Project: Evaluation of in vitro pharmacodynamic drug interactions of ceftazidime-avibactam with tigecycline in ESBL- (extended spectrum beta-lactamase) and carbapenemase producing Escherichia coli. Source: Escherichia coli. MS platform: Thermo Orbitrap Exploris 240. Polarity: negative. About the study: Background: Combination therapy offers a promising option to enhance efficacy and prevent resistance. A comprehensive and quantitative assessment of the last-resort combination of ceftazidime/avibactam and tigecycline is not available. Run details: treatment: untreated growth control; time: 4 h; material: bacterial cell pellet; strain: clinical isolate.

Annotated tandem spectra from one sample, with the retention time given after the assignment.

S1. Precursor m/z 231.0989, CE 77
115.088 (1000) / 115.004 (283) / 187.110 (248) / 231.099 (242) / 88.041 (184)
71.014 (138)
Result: The ion is C9H15N2O5-. Likely class: Carboxylic acids and derivatives. (p = 1.00). It comes off at 705 s.
Annotated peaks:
- 71.014 C3H3O2-
- 88.041 C3H6NO2-
- 115.004 C4H3O4-
- 115.088 C5H11N2O-
- 187.110 C8H15N2O3- (loss of CO2)
- 231.099 precursor

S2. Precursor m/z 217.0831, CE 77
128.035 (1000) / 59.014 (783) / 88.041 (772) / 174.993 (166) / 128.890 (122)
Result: The ion is C8H13N2O5-. Likely class: Carboxylic acids and derivatives. (p = 1.00). It comes off at 689 s.
Annotated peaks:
- 59.014 C2H3O2-
- 88.041 C3H6NO2-
- 128.035 C5H6NO3- (loss of C3H7NO2)

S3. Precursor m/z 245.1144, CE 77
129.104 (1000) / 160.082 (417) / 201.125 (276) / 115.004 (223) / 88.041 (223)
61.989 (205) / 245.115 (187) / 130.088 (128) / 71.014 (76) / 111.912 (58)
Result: The ion is C10H17N2O5-. Likely class: Carboxylic acids and derivatives. (p = 1.00). It comes off at 657 s.
Annotated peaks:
- 71.014 C3H3O2-
- 88.041 C3H6NO2-
- 115.004 C4H3O4-
- 129.104 C6H13N2O-
- 130.088 C6H12NO2-
- 201.125 C9H17N2O3- (loss of CO2)
- 245.115 precursor

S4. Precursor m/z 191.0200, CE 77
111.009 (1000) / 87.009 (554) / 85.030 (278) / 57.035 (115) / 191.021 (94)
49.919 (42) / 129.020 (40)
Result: Neutral formula C6H8O7 ([M-H]-); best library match Citric acid, SMILES O=C(O)CC(O)(CC(=O)O)C(=O)O. It comes off at 751 s.
Annotated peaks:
- 57.035 C3H5O-
- 85.030 C4H5O2-
- 87.009 C3H3O3-
- 111.009 C5H3O3- (loss of CH4O4)
- 129.020 C5H5O4- (loss of CH2O3)
- 191.021 precursor

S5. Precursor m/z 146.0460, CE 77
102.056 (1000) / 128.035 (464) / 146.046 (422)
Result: C5H9NO4, seen as [M-H]-; assigned to glutamic acid, NC(CCC(=O)O)C(=O)O. Likely class: Carboxylic acids and derivatives. (p = 0.96). It comes off at 690 s.
Possible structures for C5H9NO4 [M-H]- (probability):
- glutamic acid, NC(CCC(=O)O)C(=O)O, p=0.96
- not listed, p=0.04
Annotated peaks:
- 102.056 C4H8NO2- (loss of CO2)
- 128.035 C5H6NO3- (loss of H2O)
- 146.046 precursor

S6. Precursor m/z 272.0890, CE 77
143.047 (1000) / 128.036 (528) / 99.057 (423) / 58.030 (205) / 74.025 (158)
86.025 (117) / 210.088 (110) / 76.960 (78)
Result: The ion is C10H14N3O6-. (p = 0.99). It comes off at 674 s.
Annotated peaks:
- 58.030 C2H4NO-
- 74.025 C2H4NO2-
- 86.025 C3H4NO2-
- 99.057 C4H7N2O-
- 128.036 C5H6NO3-
- 143.047 C5H7N2O3-
- 210.088 C9H12N3O3- (loss of CH2O3)

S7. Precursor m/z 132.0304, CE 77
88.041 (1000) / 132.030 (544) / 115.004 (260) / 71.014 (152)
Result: C4H7NO4, seen as [M-H]-; assigned to Aspartic acid, NC(CC(=O)O)C(=O)O. (p = 0.97). It comes off at 698 s.
Possible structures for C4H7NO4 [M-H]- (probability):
- Aspartic acid, NC(CC(=O)O)C(=O)O, p=0.97
- not listed, p=0.03
Annotated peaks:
- 71.014 C3H3O2- (loss of CH3NO2)
- 88.041 C3H6NO2- (loss of CO2)
- 115.004 C4H3O4- (loss of NH3)
- 132.030 precursor

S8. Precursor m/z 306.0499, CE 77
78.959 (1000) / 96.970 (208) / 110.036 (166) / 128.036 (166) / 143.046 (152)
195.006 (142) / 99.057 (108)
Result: C9H14N3O7P, seen as [M-H]-; assigned to 2'-deoxycytidine 5'-monophosphate, Nc1ccn(C2CC(O)C(COP(=O)(O)O)O2)c(=O)n1. Likely class: Pyrimidine nucleotides. (p = 0.92). It comes off at 731 s.
Possible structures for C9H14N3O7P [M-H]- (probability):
- 2'-deoxycytidine 5'-monophosphate, Nc1ccn(C2CC(O)C(COP(=O)(O)O)O2)c(=O)n1, p=0.92
- not listed, p=0.08
Annotated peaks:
- 78.959 O3P- metaphosphate
- 96.970 H2O4P- dihydrogen phosphate
- 99.057 C4H7N2O-
- 110.036 C4H4N3O- (piece *n1ccc(N)nc1=O)
- 128.036 C5H6NO3-
- 143.046 C5H7N2O3-
- 195.006 C5H8O6P- (piece *C1CC(O)C(COP(=O)(O)O)O1)

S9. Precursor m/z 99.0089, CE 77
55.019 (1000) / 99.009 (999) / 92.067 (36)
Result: Likely formula C4H4O3 ([M-H]-, ion C4H3O3-). (p = 0.97). It comes off at 720 s.
Possible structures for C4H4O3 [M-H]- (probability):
- Succinic anhydride, O=C1CCC(=O)O1, p=0.08
- O=C(O)C1=CC1O (in silico), p=0.03
- O=C(O)C1C2OC21 (in silico), p=0.03
- not listed, p=0.86
Annotated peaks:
- 55.019 C3H3O- (loss of CO2)
- 99.009 precursor

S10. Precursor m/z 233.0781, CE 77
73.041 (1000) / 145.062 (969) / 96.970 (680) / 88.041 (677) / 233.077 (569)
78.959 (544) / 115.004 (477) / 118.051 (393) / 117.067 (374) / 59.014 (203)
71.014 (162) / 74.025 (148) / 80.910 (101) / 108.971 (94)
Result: The ion is C8H13N2O6-. (p = 1.00). It comes off at 748 s.
Annotated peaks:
- 59.014 C2H3O2-
- 71.014 C3H3O2-
- 73.041 C2H5N2O-
- 74.025 C2H4NO2-
- 88.041 C3H6NO2-
- 115.004 C4H3O4-
- 117.067 C4H9N2O2-
- 118.051 C4H8NO3-
- 145.062 C5H9N2O3- (loss of C3H4O3)
- 233.077 precursor

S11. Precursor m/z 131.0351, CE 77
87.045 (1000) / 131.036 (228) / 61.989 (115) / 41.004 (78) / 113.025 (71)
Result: The ion is C5H7O4-. Likely class: Fatty Acyls. (p = 1.00). It comes off at 731 s.
Annotated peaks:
- 41.004 C2HO- (loss of C3H6O3)
- 87.045 C4H7O2- (loss of CO2)
- 113.025 C5H5O3- (loss of H2O)
- 131.036 precursor

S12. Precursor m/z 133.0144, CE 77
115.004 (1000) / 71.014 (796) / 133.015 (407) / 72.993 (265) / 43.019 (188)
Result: The ion is C4H5O5-. (p = 1.00). It comes off at 690 s.
Annotated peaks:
- 43.019 C2H3O- (loss of C2H2O4)
- 71.014 C3H3O2- (loss of CH2O3)
- 72.993 C2HO3- (loss of C2H4O2)
- 115.004 C4H3O4- (loss of H2O)
- 133.015 precursor

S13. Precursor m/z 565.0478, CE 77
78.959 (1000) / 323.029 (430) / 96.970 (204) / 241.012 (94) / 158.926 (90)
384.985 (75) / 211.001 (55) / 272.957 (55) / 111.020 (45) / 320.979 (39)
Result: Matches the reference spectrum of Uridine diphosphate glucose. Formula C15H24N2O17P2, ion [M-H]-, structure C1(O)C(CO)OC(OP(=O)(O)OP(=O)(O)OCC2OC(n3ccc(=O)[nH]c3=O)C(O)C2O)C(O)C1O. No standard was run, so an isomer is possible. It comes off at 762 s.
Annotated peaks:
- 78.959 O3P-
- 96.970 H2O4P-
- 111.020 C4H3N2O2-
- 211.001 C5H8O7P-
- 241.012 C6H10O8P-
- 272.957 C5H7O9P2-
- 320.979 C6H11O11P2-
- 323.029 C9H12N2O9P-
- 384.985 C9H11N2O11P2-

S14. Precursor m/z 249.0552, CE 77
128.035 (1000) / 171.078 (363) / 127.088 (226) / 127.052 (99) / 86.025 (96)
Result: C8H14N2O5S, seen as [M-H]-; assigned to gamma-Glutamylcysteine, NC(CCC(=O)NC(CS)C(=O)O)C(=O)O. Likely class: Carboxylic acids and derivatives. (p = 0.92). It comes off at 661 s.
Possible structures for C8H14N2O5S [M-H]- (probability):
- gamma-Glutamylcysteine, NC(CCC(=O)NC(CS)C(=O)O)C(=O)O, p=0.92
- not listed, p=0.08
Annotated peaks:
- 86.025 C3H4NO2-
- 127.052 C5H7N2O2-
- 127.088 C6H11N2O-
- 128.035 C5H6NO3- (piece *C(=O)CCC(N)C(=O)O)
- 171.078 C7H11N2O3- (loss of CH2O2S)

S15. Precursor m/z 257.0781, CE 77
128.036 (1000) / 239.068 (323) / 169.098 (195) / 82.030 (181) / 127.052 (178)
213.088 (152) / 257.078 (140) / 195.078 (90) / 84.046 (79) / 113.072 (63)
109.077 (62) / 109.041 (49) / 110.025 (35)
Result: The ion is C10H13N2O6-. (p = 1.00). It comes off at 704 s.
Annotated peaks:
- 82.030 C4H4NO-
- 84.046 C4H6NO-
- 109.041 C5H5N2O-
- 109.077 C6H9N2-
- 113.072 C5H9N2O-
- 127.052 C5H7N2O2-
- 128.036 C5H6NO3-
- 169.098 C8H13N2O2- (loss of C2O4)
- 195.078 C9H11N2O3- (loss of CH2O3)
- 213.088 C9H13N2O4- (loss of CO2)
- 239.068 C10H11N2O5- (loss of H2O)
- 257.078 precursor

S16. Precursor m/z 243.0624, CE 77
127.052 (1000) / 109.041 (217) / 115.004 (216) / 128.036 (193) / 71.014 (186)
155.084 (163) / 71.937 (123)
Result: The ion is C9H11N2O6-. Likely class: Peptidomimetics. (p = 0.99). It comes off at 705 s.
Annotated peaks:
- 71.014 C3H3O2-
- 109.041 C5H5N2O-
- 115.004 C4H3O4-
- 127.052 C5H7N2O2-
- 128.036 C5H6NO3-
- 155.084 C7H11N2O2- (loss of C2O4)

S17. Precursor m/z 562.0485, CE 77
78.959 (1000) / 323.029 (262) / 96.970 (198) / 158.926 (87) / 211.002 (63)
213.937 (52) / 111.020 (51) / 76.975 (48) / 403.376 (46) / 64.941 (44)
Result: Likely formula C15H23N3O16P2 ([M-H]-, ion C15H22N3O16P2-). Likely class: Pyrimidine nucleotides. (p = 0.97). It comes off at 741 s.
Possible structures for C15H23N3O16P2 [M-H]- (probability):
- UDP-4-deoxy-4-formamido-arabinopyranose, O=CNC1COC(OP(=O)(O)OP(=O)(O)OCC2OC(n3ccc(=O)[nH]c3=O)C(O)C2O)C(O)C1O, p=0.15
- not listed, p=0.85
Annotated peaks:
- 78.959 O3P-
- 96.970 H2O4P-
- 111.020 C4H3N2O2-
- 211.002 C5H8O7P-
- 323.029 C9H12N2O9P-

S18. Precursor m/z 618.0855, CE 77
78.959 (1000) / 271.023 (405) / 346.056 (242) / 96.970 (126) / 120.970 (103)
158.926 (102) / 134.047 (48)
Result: The ion is C17H26N5O16P2-. (p = 1.00). It comes off at 764 s.
Annotated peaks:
- 78.959 O3P-
- 96.970 H2O4P-
- 120.970 C2H2O4P-
- 134.047 C5H4N5-

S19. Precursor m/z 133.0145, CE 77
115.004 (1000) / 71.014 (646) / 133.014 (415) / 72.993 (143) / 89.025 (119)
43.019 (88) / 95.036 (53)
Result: Level 2: Malic acid | C4H6O5 | [M-H]- | O=C(O)CC(O)C(=O)O Regioisomers cannot be ruled out by MS2. It comes off at 754 s.
Annotated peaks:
- 43.019 C2H3O- (loss of C2H2O4)
- 71.014 C3H3O2- (loss of CH2O3)
- 72.993 C2HO3- (loss of C2H4O2)
- 89.025 C3H5O3- (loss of CO2)
- 115.004 C4H3O4- (loss of H2O)
- 133.014 precursor
